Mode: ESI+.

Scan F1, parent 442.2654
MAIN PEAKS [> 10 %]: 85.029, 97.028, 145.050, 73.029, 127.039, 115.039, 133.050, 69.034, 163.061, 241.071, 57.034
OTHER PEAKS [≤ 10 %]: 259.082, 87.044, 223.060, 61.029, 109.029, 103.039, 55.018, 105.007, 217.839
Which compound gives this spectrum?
Level 2: 2-octoxy-6-[[(2S,3R,4S,5R)-3,4,5-trihydroxyoxan-2-yl]oxymethyl]oxane-3,4,5-triol | C19H36O10 | [M+NH4]+ | CCCCCCCCOC1OC(COC2OCC(O)C(O)C2O)C(O)C(O)C1O No standard was run, so an isomer is possible. Class: Lipids and lipid-like molecules > Fatty Acyls. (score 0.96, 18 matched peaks). RT = 3.4 min

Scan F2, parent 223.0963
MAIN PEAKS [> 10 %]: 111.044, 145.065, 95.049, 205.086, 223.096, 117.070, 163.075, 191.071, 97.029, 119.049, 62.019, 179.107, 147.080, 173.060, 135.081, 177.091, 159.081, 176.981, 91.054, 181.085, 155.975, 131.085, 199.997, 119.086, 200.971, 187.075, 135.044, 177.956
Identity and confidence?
Peaks explained: 145.065 C10H9O+, 111.044 C6H7O2+, 95.049 C6H7O+. Composition C12H15O4+; not identified further. Estimated probability 0.99. RT = 3.5 min

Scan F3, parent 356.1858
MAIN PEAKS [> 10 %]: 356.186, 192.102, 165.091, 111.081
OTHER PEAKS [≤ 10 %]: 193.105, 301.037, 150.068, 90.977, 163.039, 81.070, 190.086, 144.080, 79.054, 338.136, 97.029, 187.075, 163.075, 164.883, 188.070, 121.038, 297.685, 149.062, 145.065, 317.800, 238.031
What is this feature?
Fragment formulas: 192.102 C11H14NO2+, 165.091 C10H13O2+, 111.081 C7H11O+. Composition C21H26NO4+; not identified further. Class: Protoberberine alkaloids and derivatives. Estimated probability 1.00. RT = 3.6 min

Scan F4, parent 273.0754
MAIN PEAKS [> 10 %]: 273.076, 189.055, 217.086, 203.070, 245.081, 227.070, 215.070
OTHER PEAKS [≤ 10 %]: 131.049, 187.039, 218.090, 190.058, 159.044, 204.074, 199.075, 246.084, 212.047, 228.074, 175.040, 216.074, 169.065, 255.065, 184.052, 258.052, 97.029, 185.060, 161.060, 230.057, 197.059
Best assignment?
Main product ions: 245.081 C14H13O4+, 227.070 C14H11O3+, 217.086 C13H13O3+, 215.070 C13H11O3+, 203.070 C12H11O3+, 189.055 C11H9O3+. [M+H]+, C15H12O5, COc1ccc2ccc(=O)oc2c1C1=C(C)COC1=O, 7-methoxy-8-(3-methyl-5-oxo-2H-furan-4-yl)chromen-2-one [level 2]. Class: Phenylpropanoids and polyketides > Coumarins and derivatives. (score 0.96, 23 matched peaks). RT = 3.6 min

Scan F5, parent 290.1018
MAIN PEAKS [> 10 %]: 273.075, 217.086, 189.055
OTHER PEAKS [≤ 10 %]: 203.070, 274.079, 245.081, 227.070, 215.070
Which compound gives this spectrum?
Fragments: 273.075 C15H13O5+, 217.086 C13H13O3+. C15H16NO5+; most likely C15H12O5 as [M+NH4]+. No structure assigned. Class: Coumarins and derivatives. Estimated probability 0.95. RT = 3.5 min.
Chance of each structure for C15H12O5 [M+NH4]+: 7-methoxy-8-(3-methyl-5-oxo-2H-furan-4-yl)chromen-2-one, COc1ccc2ccc(=O)oc2c1C1=C(C)COC1=O (39%); 7-methoxy-8-(4-methyl-5-oxo-2H-furan-3-yl)chromen-2-one, COc1ccc2ccc(=O)oc2c1C1=C(C)C(=O)OC1 (18%); 7-methoxy-6-(4-methyl-5-oxo-2H-furan-2-yl)chromen-2-one, COc1cc2oc(=O)ccc2cc1C1C=C(C)C(=O)O1 (4%); something else (39%)

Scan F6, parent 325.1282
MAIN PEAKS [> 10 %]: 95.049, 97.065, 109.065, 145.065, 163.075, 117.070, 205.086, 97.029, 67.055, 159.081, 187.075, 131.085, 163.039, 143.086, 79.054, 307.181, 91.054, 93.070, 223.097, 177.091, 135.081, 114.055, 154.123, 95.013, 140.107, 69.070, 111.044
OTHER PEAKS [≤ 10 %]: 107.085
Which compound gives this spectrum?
Peaks explained: 97.065 C6H9O+, 95.049 C6H7O+. C16H21O7+; most likely C16H20O7 as [M+H]+. No structure assigned. Estimated probability 0.91. RT = 3.8 min.
Chance of each structure: CC(=O)OC(C)C(C=CC1OC1C1CC=CC(=O)O1)OC(C)=O as [M+H]+ (21%); CC(=O)OC(C)C(C=CC(O)C(O)C1CC=CC(=O)O1)OC(C)=O as [M+H-H2O]+ (15%); something else (64%)

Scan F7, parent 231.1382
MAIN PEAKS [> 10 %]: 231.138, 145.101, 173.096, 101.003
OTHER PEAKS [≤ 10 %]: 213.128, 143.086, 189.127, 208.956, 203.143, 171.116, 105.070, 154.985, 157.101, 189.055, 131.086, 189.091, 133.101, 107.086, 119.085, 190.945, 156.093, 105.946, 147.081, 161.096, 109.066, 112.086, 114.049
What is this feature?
Composition C15H19O2+; not identified further. Estimated probability 1.00. RT = 3.6 min

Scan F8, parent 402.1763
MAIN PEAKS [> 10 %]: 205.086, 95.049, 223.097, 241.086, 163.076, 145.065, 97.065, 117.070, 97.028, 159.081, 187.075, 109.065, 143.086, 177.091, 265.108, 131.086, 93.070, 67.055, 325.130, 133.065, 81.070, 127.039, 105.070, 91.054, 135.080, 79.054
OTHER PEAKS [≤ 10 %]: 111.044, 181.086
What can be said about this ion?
Assigned ions: 223.097 C12H15O4+, 205.086 C12H13O3+, 163.076 C10H11O2+, 145.065 C10H9O+, 97.065 C6H9O+, 95.049 C6H7O+. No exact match. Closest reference: [(E)-3-acetyloxy-6,7-dihydroxy-7-(6-oxo-2,3-dihydropyran-2-yl)hept-4-en-2-yl] acetate, CC(=O)OC(C)C(C=CC(O)C(O)C1CC=CC(=O)O1)OC(C)=O ([M+NH4]+ 360.1653), shifted by +42.0106 (+C2H2O). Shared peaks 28, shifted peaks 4. Ion C18H28NO9+, neutral C18H24O9. The formula is firmer than the structure. RT = 3.8 min

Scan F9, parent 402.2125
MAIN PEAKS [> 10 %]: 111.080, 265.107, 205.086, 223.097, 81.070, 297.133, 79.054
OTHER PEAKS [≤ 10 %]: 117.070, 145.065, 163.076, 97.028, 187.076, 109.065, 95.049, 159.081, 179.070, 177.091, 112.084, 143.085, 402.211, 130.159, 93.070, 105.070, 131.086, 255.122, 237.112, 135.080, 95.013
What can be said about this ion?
C19H32NO8+; most likely C19H28O8 as [M+NH4]+. No structure assigned. Class: Carboxylic acids and derivatives. Estimated probability 0.99. RT = 3.5 min.
Chance of each structure for C19H28O8 [M+NH4]+: CCCC(=O)OC(C=CC(OC)C(O)C1CC=CC(=O)O1)C(C)OC(C)=O (in silico) (11%); something else (89%)

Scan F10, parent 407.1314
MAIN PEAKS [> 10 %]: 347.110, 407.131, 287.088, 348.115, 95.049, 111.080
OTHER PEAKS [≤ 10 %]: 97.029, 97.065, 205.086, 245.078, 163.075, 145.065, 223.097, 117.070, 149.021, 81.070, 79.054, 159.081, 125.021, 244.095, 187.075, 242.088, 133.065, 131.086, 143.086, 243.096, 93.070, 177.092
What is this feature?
Peaks explained: 347.110 C16H20NaO7+, 287.088 C14H16NaO5+, 95.049 C6H7O+. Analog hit: [(E)-3-acetyloxy-6,7-dihydroxy-7-(6-oxo-2,3-dihydropyran-2-yl)hept-4-en-2-yl] acetate | CC(=O)OC(C)C(C=CC(O)C(O)C1CC=CC(=O)O1)OC(C)=O | [M+Na]+ | delta +42.0106 | +C2H2O. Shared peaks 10, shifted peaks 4. That gives C18H24O9 ([M+Na]+). Treat the relationship as a lead only. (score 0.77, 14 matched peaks). RT = 3.7 min

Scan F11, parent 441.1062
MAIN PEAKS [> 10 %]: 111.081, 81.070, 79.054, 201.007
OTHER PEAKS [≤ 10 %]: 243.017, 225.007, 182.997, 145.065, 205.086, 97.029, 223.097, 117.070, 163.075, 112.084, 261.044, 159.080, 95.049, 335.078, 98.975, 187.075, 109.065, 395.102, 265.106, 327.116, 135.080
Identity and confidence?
Peaks explained: 111.081 C7H11O+, 81.070 C6H9+, 79.054 C6H7+. Precursor ion composition C16H25O12S+; no structure assigned. RT = 3.5 min

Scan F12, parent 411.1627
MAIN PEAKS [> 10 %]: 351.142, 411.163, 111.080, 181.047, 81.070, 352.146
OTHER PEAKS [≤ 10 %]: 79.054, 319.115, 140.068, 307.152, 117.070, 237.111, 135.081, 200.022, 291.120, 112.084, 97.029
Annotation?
Peaks explained: 351.142 C16H24NaO7+, 181.047 C7H10NaO4+, 111.080 C7H11O+. C18H28NaO9+; most likely C18H28O9 as [M+Na]+. No structure assigned. Estimated probability 0.99. RT = 3.6 min

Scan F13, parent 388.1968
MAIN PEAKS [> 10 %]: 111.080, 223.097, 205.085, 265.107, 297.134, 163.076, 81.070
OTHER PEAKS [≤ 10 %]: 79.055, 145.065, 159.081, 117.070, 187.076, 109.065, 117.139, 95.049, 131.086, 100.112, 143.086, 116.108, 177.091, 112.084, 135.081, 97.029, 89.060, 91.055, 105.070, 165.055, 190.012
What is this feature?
Fragment formulas: 223.097 C12H15O4+, 111.080 C7H11O+. C18H30NO8+; most likely C18H26O8 as [M+NH4]+. No structure assigned. Class: Carboxylic acids and derivatives. Estimated probability 0.98. RT = 3.5 min.
Chance of each structure for C18H26O8 [M+NH4]+: CCC(=O)OC(C=CC(OC)C(O)C1CC=CC(=O)O1)C(C)OC(C)=O (in silico) (17%); CCC(=O)OC(C)C(C=CC(OC)C(O)C1CC=CC(=O)O1)OC(C)=O (in silico) (3%); something else (80%)

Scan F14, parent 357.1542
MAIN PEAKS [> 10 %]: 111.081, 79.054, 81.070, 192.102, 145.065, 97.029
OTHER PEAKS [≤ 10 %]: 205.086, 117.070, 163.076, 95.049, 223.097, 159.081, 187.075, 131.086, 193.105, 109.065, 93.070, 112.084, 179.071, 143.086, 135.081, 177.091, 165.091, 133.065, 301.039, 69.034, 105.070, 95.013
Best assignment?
Peaks explained: 205.086 C12H13O3+, 145.065 C10H9O+, 111.081 C7H11O+, 97.029 C5H5O2+, 81.070 C6H9+, 79.054 C6H7+. [M+H]+ of C17H24O8. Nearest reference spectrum [(E)-3-acetyloxy-7-hydroxy-6-methoxy-7-(6-oxo-2,3-dihydropyran-2-yl)hept-4-en-2-yl] acetate, COC(C=CC(OC(C)=O)C(C)OC(C)=O)C(O)C1CC=CC(=O)O1; the fit is partial, so an isomer is as likely. Compound class: Carboxylic acids and derivatives. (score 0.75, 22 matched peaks). RT = 3.5 min

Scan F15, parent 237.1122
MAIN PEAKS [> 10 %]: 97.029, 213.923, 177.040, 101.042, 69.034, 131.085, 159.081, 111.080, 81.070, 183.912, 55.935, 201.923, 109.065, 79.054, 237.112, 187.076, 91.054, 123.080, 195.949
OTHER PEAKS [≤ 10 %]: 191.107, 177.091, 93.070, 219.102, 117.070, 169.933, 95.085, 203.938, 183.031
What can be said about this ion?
Composition C13H17O4+; not identified further. Estimated probability 0.98. RT = 3.6 min

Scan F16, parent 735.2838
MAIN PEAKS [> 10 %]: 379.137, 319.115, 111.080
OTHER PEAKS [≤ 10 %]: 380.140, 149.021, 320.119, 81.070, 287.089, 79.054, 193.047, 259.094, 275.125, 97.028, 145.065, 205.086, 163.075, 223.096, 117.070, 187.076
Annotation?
Peaks explained: 379.137 C17H24NaO8+, 319.115 C15H20NaO6+, 149.021 C6H6NaO3+, 111.080 C7H11O+, 81.070 C6H9+. Composition C34H48NaO16+; not identified further. Estimated probability 1.00. RT = 3.5 min

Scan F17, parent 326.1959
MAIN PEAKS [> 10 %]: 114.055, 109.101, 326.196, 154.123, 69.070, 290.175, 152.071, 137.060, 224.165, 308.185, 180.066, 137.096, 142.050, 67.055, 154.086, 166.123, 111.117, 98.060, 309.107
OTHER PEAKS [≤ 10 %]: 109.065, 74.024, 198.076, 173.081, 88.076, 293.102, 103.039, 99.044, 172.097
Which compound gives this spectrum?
Composition C17H28NO5+; not identified further. Estimated probability 1.00. RT = 3.6 min

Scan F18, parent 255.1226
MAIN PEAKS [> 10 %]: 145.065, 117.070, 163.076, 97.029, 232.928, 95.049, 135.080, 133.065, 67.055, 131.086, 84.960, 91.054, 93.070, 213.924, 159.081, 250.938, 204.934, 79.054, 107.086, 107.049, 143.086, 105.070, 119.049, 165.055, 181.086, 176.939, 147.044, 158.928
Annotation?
Composition C13H19O5+; not identified further. This ion alone may not settle the call. Estimated probability 0.96. RT = 3.6 min

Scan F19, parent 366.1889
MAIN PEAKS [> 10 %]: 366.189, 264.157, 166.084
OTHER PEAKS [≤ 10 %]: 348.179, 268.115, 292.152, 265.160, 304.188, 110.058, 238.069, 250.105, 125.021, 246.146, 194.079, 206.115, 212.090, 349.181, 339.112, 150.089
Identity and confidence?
Losses: H2O (water) to 348.179, C3H6O2 (methyl acetate or propionic acid) to 292.152. 3-hydroxy-6-[[(E)-3-hydroxy-2,4-dimethylhept-4-enoyl]amino]-2,4-dimethyl-5-oxohexanoic acid, C17H29NO6, [M+Na]+, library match (level 2). SMILES CCC=C(C)C(O)C(C)C(=O)NCC(=O)C(C)C(O)C(C)C(=O)O. Belongs to Hydroxy acids and derivatives. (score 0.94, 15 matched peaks). RT = 3.7 min

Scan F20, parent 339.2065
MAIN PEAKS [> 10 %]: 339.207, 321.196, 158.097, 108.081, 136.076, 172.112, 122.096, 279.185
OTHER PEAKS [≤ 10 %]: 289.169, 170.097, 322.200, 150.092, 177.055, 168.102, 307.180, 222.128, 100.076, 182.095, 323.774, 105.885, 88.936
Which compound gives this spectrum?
Assigned ions: 321.196 C21H25N2O+, 172.112 C12H14N+, 158.097 C11H12N+, 136.076 C8H10NO+, 122.096 C8H12N+, 108.081 C7H10N+. C21H27N2O2+; most likely C21H26N2O2 as [M+H]+. No structure assigned. Estimated probability 0.97. RT = 3.6 min.
Chance of each structure for C21H26N2O2 [M+H]+: CC=C1CN2C3CC1C(C(O)OC)C2Cc1c3n(C)c2ccccc12 (in silico) (8%); Cn1c2c(c3ccccc31)CCC1C(CO)C3CC2N1CC3=CCO (4%); something else (88%)

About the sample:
MS platform: Q-Exactive plus
Preparation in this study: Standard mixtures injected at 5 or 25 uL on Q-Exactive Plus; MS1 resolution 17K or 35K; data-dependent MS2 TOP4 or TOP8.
Run type: standard
Dose: concentration level 1
Material: NIH standard mixture
Method: MS1 resolution 35K, TOP4
Project: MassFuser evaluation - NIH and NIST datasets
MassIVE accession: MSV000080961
